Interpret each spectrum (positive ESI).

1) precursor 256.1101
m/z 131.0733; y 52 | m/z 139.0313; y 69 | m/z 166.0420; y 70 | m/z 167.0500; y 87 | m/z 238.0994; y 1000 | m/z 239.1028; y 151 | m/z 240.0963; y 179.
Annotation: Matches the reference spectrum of Radafaxine. Formula C13H18ClNO2, ion [M+H]+, structure CC1NC(C)(C)COC1(O)c1cccc(Cl)c1. The spectrum does not separate it from hydroxybupropion (CC(NC(C)(C)CO)C(=O)c1cccc(Cl)c1). Compound class: Organoheterocyclic compounds / Oxazinanes. Elutes at 158 s.
Assigned peaks: 139.0313 C8H8Cl+ (loss of C5H11NO2); 166.0420 C9H9ClN+ (loss of C4H10O2); 238.0994 C13H17ClNO+ (loss of H2O)

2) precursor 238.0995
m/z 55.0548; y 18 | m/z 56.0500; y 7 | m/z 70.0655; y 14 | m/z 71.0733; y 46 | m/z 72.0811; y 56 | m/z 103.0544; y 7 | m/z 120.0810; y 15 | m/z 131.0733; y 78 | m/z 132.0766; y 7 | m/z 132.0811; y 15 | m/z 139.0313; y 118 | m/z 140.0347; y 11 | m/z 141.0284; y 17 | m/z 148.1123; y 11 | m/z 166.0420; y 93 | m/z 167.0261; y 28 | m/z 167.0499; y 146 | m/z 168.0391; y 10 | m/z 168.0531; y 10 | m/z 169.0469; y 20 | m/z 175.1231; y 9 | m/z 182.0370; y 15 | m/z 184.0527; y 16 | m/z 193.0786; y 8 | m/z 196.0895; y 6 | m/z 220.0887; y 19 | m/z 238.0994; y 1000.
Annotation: Composition C13H17ClNO+; not identified further. Likely class: Oxazinanes. Elutes at 158 s.
Assigned peaks: 55.0548 C4H7+ (loss of C9H10ClNO); 56.0500 C3H6N+ (loss of C10H11ClO); 70.0655 C4H8N+ (loss of C9H9ClO); 72.0811 C4H10N+ (loss of C9H7ClO); 103.0544 C8H7+ (loss of C5H10ClNO); 120.0810 C8H10N+ (loss of C5H7ClO); 131.0733 C9H9N+•; 132.0811 C9H10N+ (loss of C4H7ClO); 139.0313 C8H8Cl+ (loss of C5H9NO); 148.1123 C10H14N+ (loss of C3H3ClO); 166.0420 C9H9ClN+ (loss of C4H8O); 167.0261 C9H8ClO+ (loss of C4H9N); 167.0499 C9H10ClN+•; 182.0370 C9H9ClNO+ (loss of C4H8); 184.0527 C9H11ClNO+ (loss of C4H6); 193.0786 C12H14Cl+ (loss of CH3NO); 196.0895 C11H15ClN+ (loss of C2H2O); 220.0887 C13H15ClN+ (loss of H2O); 238.0994 precursor

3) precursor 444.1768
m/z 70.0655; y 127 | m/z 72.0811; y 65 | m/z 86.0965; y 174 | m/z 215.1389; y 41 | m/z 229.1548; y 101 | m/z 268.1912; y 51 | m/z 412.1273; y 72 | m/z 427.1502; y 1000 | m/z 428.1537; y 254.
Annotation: Formula only (level 4): ion C22H26N3O7+; adduct uncertain. Elutes at 161 s.
Assigned peaks: 70.0655 C4H8N+; 72.0811 C4H10N+; 86.0965 C5H12N+; 215.1389 C10H19N2O3+; 427.1502 C22H23N2O7+ (loss of NH3)

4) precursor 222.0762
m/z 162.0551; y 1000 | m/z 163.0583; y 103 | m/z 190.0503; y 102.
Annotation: Ion C11H12NO4+, likely [M+H]+ of C11H11NO4; structure open. Elutes at 161 s.
Assigned peaks: 162.0551 C9H8NO2+ (loss of C2H4O2); 190.0503 C10H8NO3+ (loss of CH4O)
Chance of each structure for C11H11NO4 [M+H]+: Methyl 5-hydroxyoxindole-3-acetate, COC(=O)CC1C(=O)Nc2ccc(O)cc21: 12%; something else: 88%

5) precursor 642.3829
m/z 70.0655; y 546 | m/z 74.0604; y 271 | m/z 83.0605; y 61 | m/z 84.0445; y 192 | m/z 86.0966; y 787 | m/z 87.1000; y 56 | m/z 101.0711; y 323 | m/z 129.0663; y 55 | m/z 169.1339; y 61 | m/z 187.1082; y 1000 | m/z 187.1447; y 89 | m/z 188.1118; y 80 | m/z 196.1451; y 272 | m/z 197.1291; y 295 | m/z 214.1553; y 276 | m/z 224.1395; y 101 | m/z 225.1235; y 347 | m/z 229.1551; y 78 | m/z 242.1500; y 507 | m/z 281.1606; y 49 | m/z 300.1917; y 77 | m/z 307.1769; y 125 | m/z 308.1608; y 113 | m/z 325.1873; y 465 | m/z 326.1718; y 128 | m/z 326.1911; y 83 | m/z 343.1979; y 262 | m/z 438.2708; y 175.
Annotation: Ion C29H52N7O9+, likely [M+H]+ of C29H51N7O9; structure open. Likely class: Carboxylic acids and derivatives. Elutes at 164 s.
Assigned peaks: 70.0655 C4H8N+; 74.0604 C3H8NO+; 83.0605 C4H7N2+; 84.0445 C4H6NO+; 86.0966 C5H12N+; 101.0711 C4H9N2O+; 129.0663 C5H9N2O2+; 169.1339 C9H17N2O+; 187.1082 C8H15N2O3+; 187.1447 C9H19N2O2+; 196.1451 C10H18N3O+; 197.1291 C10H17N2O2+; 214.1553 C10H20N3O2+; 224.1395 C11H18N3O2+; 225.1235 C11H17N2O3+; 229.1551 C11H21N2O3+; 242.1500 C11H20N3O3+; 300.1917 C14H26N3O4+; 307.1769 C15H23N4O3+; 308.1608 C15H22N3O4+

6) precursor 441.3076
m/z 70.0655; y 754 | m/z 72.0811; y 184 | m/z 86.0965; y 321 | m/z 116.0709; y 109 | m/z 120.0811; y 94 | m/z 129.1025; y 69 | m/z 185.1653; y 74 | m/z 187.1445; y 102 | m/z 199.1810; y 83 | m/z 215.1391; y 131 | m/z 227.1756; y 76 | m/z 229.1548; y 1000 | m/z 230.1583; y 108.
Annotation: Ion C22H41N4O5+, likely [M+H]+ of C22H40N4O5; structure open. Likely class: Polypeptides. Elutes at 164 s.
Assigned peaks: 70.0655 C4H8N+; 72.0811 C4H10N+; 86.0965 C5H12N+; 116.0709 C5H10NO2+; 120.0811 C8H10N+; 129.1025 C6H13N2O+; 185.1653 C10H21N2O+; 187.1445 C9H19N2O2+; 199.1810 C11H23N2O+; 215.1391 C10H19N2O3+; 227.1756 C12H23N2O2+; 229.1548 C11H21N2O3+

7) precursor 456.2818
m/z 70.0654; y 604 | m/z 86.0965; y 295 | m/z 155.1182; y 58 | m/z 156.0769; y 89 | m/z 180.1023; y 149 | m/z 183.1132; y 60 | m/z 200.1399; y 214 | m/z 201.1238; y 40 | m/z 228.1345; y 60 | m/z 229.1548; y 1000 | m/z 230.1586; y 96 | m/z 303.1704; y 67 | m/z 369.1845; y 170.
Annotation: Ion C21H38N5O6+, likely [M+H]+ of C21H37N5O6; structure open. Likely class: Polypeptides. Elutes at 165 s.
Assigned peaks: 70.0654 C4H8N+; 86.0965 C5H12N+; 155.1182 C8H15N2O+; 156.0769 C6H10N3O2+; 180.1023 C10H14NO2+; 183.1132 C9H15N2O2+; 200.1399 C9H18N3O2+; 201.1238 C9H17N2O3+; 228.1345 C10H18N3O3+; 229.1548 C11H21N2O3+

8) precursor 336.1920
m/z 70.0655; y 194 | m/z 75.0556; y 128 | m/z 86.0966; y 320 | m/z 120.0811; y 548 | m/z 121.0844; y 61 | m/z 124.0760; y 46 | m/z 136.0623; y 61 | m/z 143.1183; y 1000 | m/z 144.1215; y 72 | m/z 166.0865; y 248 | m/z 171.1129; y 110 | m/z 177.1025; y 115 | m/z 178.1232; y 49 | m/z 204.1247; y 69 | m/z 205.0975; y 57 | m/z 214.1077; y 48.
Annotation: Ion C17H26N3O4+, likely [M+H]+ of C17H25N3O4; structure open. Elutes at 165 s.
Assigned peaks: 70.0655 C4H8N+; 75.0556 C2H7N2O+; 86.0966 C5H12N+; 120.0811 C8H10N+; 124.0760 C7H10NO+; 143.1183 C7H15N2O+ (loss of C10H11NO3); 166.0865 C9H12NO2+ (loss of C8H14N2O2); 171.1129 C8H15N2O2+ (loss of C9H11NO2); 177.1025 C10H13N2O+ (loss of C7H13NO3); 178.1232 C11H16NO+ (loss of C6H10N2O3); 205.0975 C11H13N2O2+ (loss of C6H13NO2); 214.1077 C10H16NO4+ (loss of C7H10N2)
Chance of each structure for C17H25N3O4 [M+H]+: Gly-Ile-Phe, CCC(C)C(NC(=O)CN)C(=O)NC(Cc1ccccc1)C(=O)O: 49%; Gly-Leu-Phe, CC(C)CC(NC(=O)CN)C(=O)NC(Cc1ccccc1)C(=O)O: 25%; something else: 26%

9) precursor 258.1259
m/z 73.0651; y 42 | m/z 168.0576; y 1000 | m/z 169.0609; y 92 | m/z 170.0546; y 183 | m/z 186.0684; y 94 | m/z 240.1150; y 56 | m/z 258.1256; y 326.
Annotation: Ion C13H21ClNO2+, likely [M+H]+ of C13H20ClNO2; structure open. Likely class: Benzene and substituted derivatives. Elutes at 165 s.
Assigned peaks: 73.0651 C4H9O+ (loss of C9H12ClNO); 168.0576 C9H11ClN+ (loss of C4H10O2); 186.0684 C9H13ClNO+ (loss of C4H8O); 240.1150 C13H19ClNO+ (loss of H2O); 258.1256 precursor
Chance of each structure for C13H20ClNO2 [M+H]+: CC(NC(C)(C)CO)C(O)c1ccc(Cl)cc1: 25%; CC(NC(C)(C)CO)C(O)c1cccc(Cl)c1: 14%; something else: 61%

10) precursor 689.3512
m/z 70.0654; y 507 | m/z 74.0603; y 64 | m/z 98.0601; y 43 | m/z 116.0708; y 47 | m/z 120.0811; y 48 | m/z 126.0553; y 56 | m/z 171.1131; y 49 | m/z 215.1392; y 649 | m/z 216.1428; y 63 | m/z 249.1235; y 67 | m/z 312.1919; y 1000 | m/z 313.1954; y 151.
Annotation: Ion C33H49N6O10+, likely [M+H]+ of C33H48N6O10; structure open. Likely class: Polypeptides. Elutes at 165 s.
Assigned peaks: 70.0654 C4H8N+; 74.0603 C3H8NO+; 98.0601 C5H8NO+; 116.0708 C5H10NO2+; 120.0811 C8H10N+; 126.0553 C6H8NO2+; 171.1131 C8H15N2O2+; 215.1392 C10H19N2O3+; 249.1235 C13H17N2O3+; 312.1919 C15H26N3O4+
Chance of each structure for C33H48N6O10 [M+H]+: CC(C)C(NC(=O)C1CCCN1C(=O)C1CCCN1C(=O)C(NC(=O)C(Cc1ccccc1)NC(=O)C(N)CCC(=O)O)C(C)O)C(=O)O (in silico): 21%; something else: 79%

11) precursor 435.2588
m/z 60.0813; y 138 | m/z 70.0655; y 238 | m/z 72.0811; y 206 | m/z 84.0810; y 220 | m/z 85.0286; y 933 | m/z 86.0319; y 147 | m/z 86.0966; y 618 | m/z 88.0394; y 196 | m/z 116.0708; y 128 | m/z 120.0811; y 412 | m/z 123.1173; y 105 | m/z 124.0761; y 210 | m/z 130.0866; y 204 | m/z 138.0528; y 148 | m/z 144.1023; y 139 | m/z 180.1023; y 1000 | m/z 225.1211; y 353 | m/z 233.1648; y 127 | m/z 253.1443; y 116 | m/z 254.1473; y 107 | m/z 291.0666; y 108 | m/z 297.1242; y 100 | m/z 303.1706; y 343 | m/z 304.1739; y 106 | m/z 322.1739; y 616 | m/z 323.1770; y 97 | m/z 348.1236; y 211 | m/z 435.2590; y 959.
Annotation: Ion C20H36N4NaO5+, likely [M+Na]+ of C20H36N4O5; structure open. Likely class: Polypeptides. Another ion of the same compound would help confirm this. Elutes at 166 s.
Assigned peaks: 60.0813 C3H10N+; 70.0655 C4H8N+; 72.0811 C4H10N+; 84.0810 C5H10N+; 85.0286 C4H5O2+; 86.0966 C5H12N+; 88.0394 C3H6NO2+; 116.0708 C5H10NO2+; 120.0811 C8H10N+; 123.1173 C9H15+; 124.0761 C7H10NO+; 130.0866 C6H12NO2+; 138.0528 C5H9NNaO2+; 144.1023 C7H14NO2+; 180.1023 C10H14NO2+; 225.1211 C9H18N2NaO3+; 233.1648 C14H21N2O+; 253.1443 C14H21O4+ (loss of C6H15N4NaO); 254.1473 C10H21N3NaO3+ (loss of C10H15NO2); 303.1706 C17H23N2O3+ (loss of C3H13N2NaO2); 322.1739 C14H25N3NaO4+ (loss of C6H11NO); 435.2590 precursor

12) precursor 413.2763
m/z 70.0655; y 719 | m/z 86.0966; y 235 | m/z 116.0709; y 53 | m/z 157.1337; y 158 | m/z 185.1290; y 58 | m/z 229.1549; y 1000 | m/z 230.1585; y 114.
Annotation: Ion C20H37N4O5+, likely [M+H]+ of C20H36N4O5; structure open. Likely class: Polypeptides. Elutes at 167 s.
Assigned peaks: 70.0655 C4H8N+; 86.0966 C5H12N+; 116.0709 C5H10NO2+; 157.1337 C8H17N2O+; 185.1290 C9H17N2O2+; 229.1549 C11H21N2O3+ (loss of C9H16N2O2)

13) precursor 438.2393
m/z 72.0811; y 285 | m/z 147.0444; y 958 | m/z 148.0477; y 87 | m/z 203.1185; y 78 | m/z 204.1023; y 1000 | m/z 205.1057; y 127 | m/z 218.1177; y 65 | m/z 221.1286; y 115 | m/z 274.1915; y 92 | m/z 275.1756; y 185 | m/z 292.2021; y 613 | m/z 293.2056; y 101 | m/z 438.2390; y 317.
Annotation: Dicoumaroyl Spermidine, C25H31N3O4, [M+H]+, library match (level 2). SMILES O=C(C=Cc1ccc(O)cc1)NCCCCNCCCNC(=O)C=Cc1ccc(O)cc1. Class: Benzenoids > Benzene and substituted derivatives. Elutes at 167 s.
Assigned peaks: 72.0811 C4H10N+; 147.0444 C9H7O2+ coumaroyl acylium; 203.1185 C12H15N2O+; 204.1023 C12H14NO2+; 221.1286 C12H17N2O2+; 274.1915 C16H24N3O+ (loss of C9H8O3); 275.1756 C16H23N2O2+ (loss of C9H9NO2); 292.2021 C16H26N3O2+ (loss of C9H6O2); 438.2390 precursor

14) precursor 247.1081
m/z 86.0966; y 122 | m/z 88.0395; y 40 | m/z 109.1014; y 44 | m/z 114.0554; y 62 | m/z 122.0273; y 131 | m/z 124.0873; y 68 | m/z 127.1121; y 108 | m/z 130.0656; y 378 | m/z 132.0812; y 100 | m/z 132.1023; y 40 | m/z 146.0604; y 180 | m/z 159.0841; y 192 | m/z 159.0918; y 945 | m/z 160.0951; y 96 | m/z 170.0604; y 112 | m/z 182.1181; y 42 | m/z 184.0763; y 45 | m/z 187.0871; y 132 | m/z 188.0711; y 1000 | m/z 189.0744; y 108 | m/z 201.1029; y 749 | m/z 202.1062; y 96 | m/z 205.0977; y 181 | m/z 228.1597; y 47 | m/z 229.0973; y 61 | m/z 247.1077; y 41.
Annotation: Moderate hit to N-Acetyltryptophan, CC(=O)NC(Cc1c[nH]c2ccccc12)C(=O)O; C13H14N2O3 as [M+H]+. The formula is firmer than the structure. Belongs to Organic acids and derivatives > Carboxylic acids and derivatives. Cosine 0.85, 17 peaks. Elutes at 171 s.
Assigned peaks: 88.0395 C3H6NO2+ (loss of C10H9NO); 130.0656 C9H8N+ (loss of C4H7NO3); 132.0812 C9H10N+ (loss of C4H5NO3); 146.0604 C9H8NO+ (loss of C4H7NO2); 159.0918 C10H11N2+ (loss of C3H4O3); 170.0604 C11H8NO+ (loss of C2H7NO2); 184.0763 C12H10NO+ (loss of CH5NO2); 187.0871 C11H11N2O+ (loss of C2H4O2); 188.0711 C11H10NO2+ (loss of C2H5NO); 201.1029 C12H13N2O+ (loss of CH2O2); 205.0977 C11H13N2O2+ (loss of C2H2O); 229.0973 C13H13N2O2+ (loss of H2O); 247.1077 precursor

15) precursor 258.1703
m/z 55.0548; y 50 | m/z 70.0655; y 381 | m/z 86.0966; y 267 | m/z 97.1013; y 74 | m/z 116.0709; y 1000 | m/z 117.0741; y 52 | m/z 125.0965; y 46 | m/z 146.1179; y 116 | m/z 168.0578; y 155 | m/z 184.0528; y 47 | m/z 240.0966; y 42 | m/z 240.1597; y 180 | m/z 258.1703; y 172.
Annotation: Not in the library, but it fragments like 3-hydroxynonanoyl proline (CCCCCCC(O)CC(=O)N1CCCC1C(=O)O) offset by -14.0157 = -CH2. Ion C13H24NO4+, neutral C13H23NO4. The scaffold is a hypothesis. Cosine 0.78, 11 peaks. Elutes at 173 s.
Assigned peaks: 55.0548 C4H7+; 70.0655 C4H8N+ (loss of C9H16O4); 97.1013 C7H13+ (loss of C6H11NO4); 116.0709 C5H10NO2+ (loss of C8H14O2); 125.0965 C8H13O+ (loss of C5H11NO3); 240.1597 C13H22NO3+ (loss of H2O); 258.1703 precursor

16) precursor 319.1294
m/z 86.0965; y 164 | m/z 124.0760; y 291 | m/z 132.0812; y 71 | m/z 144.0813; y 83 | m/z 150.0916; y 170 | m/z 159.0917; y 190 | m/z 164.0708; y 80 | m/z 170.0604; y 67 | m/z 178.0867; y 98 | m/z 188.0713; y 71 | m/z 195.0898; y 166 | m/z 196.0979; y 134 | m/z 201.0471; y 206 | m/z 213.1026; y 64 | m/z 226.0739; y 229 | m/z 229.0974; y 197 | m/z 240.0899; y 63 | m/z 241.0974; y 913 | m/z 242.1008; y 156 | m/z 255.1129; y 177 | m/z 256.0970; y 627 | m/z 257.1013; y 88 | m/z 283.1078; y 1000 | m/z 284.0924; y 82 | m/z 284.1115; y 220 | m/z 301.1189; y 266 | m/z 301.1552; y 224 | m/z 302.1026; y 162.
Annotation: Ion C16H19N2O5+, likely [M+H]+ of C16H18N2O5; structure open. Elutes at 175 s.
Assigned peaks: 86.0965 C5H12N+; 124.0760 C7H10NO+ (loss of C9H9NO4); 132.0812 C9H10N+ (loss of C7H9NO5); 144.0813 C10H10N+ (loss of C6H9NO5); 150.0916 C9H12NO+ (loss of C7H7NO4); 159.0917 C10H11N2+ (loss of C6H8O5); 164.0708 C9H10NO2+ (loss of C7H9NO3); 170.0604 C11H8NO+ (loss of C5H11NO4); 178.0867 C10H12NO2+ (loss of C6H7NO3); 188.0713 C11H10NO2+ (loss of C5H9NO3); 195.0898 C10H13NO3+•; 196.0979 C10H14NO3+ (loss of C6H5NO2); 213.1026 C13H13N2O+ (loss of C3H6O4); 226.0739 C13H10N2O2+•; 229.0974 C13H13N2O2+ (loss of C3H6O3); 241.0974 C14H13N2O2+ (loss of C2H6O3); 255.1129 C15H15N2O2+ (loss of CH2O2 + H2O); 256.0970 C15H14NO3+ (loss of CH5NO2); 283.1078 C16H15N2O3+ (loss of 2 H2O); 284.0924 C16H14NO4+ (loss of H2O + NH3); 301.1189 C16H17N2O4+ (loss of H2O); 302.1026 C16H16NO5+ (loss of NH3)
Chance of each structure for C16H18N2O5 [M+H]+: C=CC1=C(C)C(=O)NC1(O)C=C1NC(=O)C(CCC(=O)O)=C1C: 19%; C=CC1=C(C)C(=O)NC1=CC1(O)NC(=O)C(CCC(=O)O)=C1C: 8%; C=CC1=C(C)C(O)(C=C2NC(=O)C(CCC(=O)O)=C2C)NC1=O: 6%; something else: 67%

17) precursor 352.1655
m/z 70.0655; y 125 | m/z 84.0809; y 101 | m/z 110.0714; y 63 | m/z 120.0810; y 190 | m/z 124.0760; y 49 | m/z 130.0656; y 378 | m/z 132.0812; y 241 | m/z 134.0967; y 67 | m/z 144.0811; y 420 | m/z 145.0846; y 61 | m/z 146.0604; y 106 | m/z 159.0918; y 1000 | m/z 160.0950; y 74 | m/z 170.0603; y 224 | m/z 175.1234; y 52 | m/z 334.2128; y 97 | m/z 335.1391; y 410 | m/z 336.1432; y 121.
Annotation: Formula C20H21N3O3, ion [M+H]+. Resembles Trp-Phe (NC(Cc1c[nH]c2ccccc12)C(=O)NC(Cc1ccccc1)C(=O)O) but not peak for peak; possibly an isomer. (Organic acids and derivatives > Carboxylic acids and derivatives). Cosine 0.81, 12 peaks. Elutes at 177 s.
Assigned peaks: 120.0810 C8H10N+; 130.0656 C9H8N+; 132.0812 C9H10N+; 144.0811 C10H10N+; 146.0604 C9H8NO+; 159.0918 C10H11N2+ (loss of C10H11NO3); 170.0603 C11H8NO+ (loss of C9H14N2O2); 335.1391 C20H19N2O3+ (loss of NH3)

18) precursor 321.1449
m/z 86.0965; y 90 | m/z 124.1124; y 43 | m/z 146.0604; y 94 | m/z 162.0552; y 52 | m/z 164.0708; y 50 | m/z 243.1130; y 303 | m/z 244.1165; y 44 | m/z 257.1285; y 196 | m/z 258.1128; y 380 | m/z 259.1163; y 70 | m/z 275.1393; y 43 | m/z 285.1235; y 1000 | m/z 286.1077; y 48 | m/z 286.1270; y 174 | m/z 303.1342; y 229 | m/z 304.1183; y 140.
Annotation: Ion C16H21N2O5+, likely [M+H]+ of C16H20N2O5; structure open. Elutes at 178 s.
Assigned peaks: 86.0965 C5H12N+; 124.1124 C8H14N+ (loss of C8H7NO5); 146.0604 C9H8NO+ (loss of C7H13NO4); 162.0552 C9H8NO2+ (loss of C7H13NO3); 164.0708 C9H10NO2+ (loss of C7H11NO3); 243.1130 C14H15N2O2+ (loss of C2H6O3); 257.1285 C15H17N2O2+ (loss of CH2O2 + H2O); 258.1128 C15H16NO3+ (loss of CH5NO2); 275.1393 C15H19N2O3+ (loss of CH2O2); 285.1235 C16H17N2O3+ (loss of 2 H2O); 286.1077 C16H16NO4+ (loss of H2O + NH3); 303.1342 C16H19N2O4+ (loss of H2O); 304.1183 C16H18NO5+ (loss of NH3)

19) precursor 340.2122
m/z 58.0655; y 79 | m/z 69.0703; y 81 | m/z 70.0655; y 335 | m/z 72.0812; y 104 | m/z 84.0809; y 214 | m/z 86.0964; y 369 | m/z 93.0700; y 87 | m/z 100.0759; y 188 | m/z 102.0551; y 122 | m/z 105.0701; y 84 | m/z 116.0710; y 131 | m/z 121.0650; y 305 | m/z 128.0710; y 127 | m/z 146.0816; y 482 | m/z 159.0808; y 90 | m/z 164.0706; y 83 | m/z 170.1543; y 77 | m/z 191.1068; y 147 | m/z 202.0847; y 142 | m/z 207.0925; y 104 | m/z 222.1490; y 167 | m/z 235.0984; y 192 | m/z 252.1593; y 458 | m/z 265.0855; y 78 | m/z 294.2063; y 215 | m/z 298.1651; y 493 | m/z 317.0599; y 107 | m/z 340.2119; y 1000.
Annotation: Ion C18H30NO5+, likely [M+H]+ of C18H29NO5; structure open. Elutes at 178 s.
Assigned peaks: 58.0655 C3H8N+; 69.0703 C5H9+; 70.0655 C4H8N+; 72.0812 C4H10N+; 84.0809 C5H10N+; 86.0964 C5H12N+; 93.0700 C7H9+; 100.0759 C5H10NO+; 102.0551 C4H8NO2+; 105.0701 C8H9+; 116.0710 C5H10NO2+; 121.0650 C8H9O+; 128.0710 C6H10NO2+; 146.0816 C6H12NO3+ (loss of C12H18O2); 159.0808 C11H11O+ (loss of C7H19NO4); 164.0706 C9H10NO2+ (loss of C9H20O3); 170.1543 C10H20NO+ (loss of C8H10O4); 191.1068 C12H15O2+ (loss of C6H15NO3); 222.1490 C13H20NO2+ (loss of C5H10O3); 252.1593 C14H22NO3+ (loss of C4H8O2); 294.2063 C17H28NO3+ (loss of CH2O2); 298.1651 C15H24NO5+ (loss of C3H6); 340.2119 precursor
Chance of each structure for C18H29NO5 [M+H]+: CCC=CCC1(O)C(=O)CCC1CC(=O)NC(C(=O)O)C(C)CC: 10%; something else: 90%

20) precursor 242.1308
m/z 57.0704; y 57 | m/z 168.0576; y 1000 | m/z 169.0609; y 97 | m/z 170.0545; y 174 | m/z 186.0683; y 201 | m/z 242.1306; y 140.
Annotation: Best structure, with high confidence: threo-Dihydrobupropion, CC(NC(C)(C)C)C(O)c1cccc(Cl)c1 (C13H20ClNO, [M+H]+). Likely class: Benzene and substituted derivatives. Elutes at 178 s.
Assigned peaks: 57.0704 C4H9+ (loss of C9H12ClNO); 168.0576 C9H11ClN+ (loss of C4H10O); 186.0683 C9H13ClNO+ (loss of C4H8); 242.1306 precursor
Chance of each structure for C13H20ClNO [M+H]+: threo-Dihydrobupropion, CC(NC(C)(C)C)C(O)c1cccc(Cl)c1: 96%; something else: 4%

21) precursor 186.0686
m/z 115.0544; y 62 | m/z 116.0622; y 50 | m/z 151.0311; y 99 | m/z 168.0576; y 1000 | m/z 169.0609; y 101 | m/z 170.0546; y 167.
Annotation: Composition C9H13ClNO+; not identified further. Likely class: Benzene and substituted derivatives. Possibly formed in the source. Elutes at 178 s.
Assigned peaks: 151.0311 C9H8Cl+ (loss of H2O + NH3); 168.0576 C9H11ClN+ (loss of H2O)

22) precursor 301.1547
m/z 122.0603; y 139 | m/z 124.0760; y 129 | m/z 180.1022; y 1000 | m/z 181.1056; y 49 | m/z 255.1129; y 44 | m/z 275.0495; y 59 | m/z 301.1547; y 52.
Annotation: Composition C17H21N2O3+; not identified further. Elutes at 179 s.
Assigned peaks: 122.0603 C7H8NO+ (loss of C10H13NO2); 124.0760 C7H10NO+ (loss of C10H11NO2); 180.1022 C10H14NO2+ (loss of C7H7NO); 255.1129 C15H15N2O2+ (loss of C2H6O); 301.1547 precursor

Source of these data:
Source: Homo sapiens
MS platform: Q Exactive
Preparation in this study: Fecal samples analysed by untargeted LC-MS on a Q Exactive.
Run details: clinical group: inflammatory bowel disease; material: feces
Project: IBD Stool Samples Metabolomics
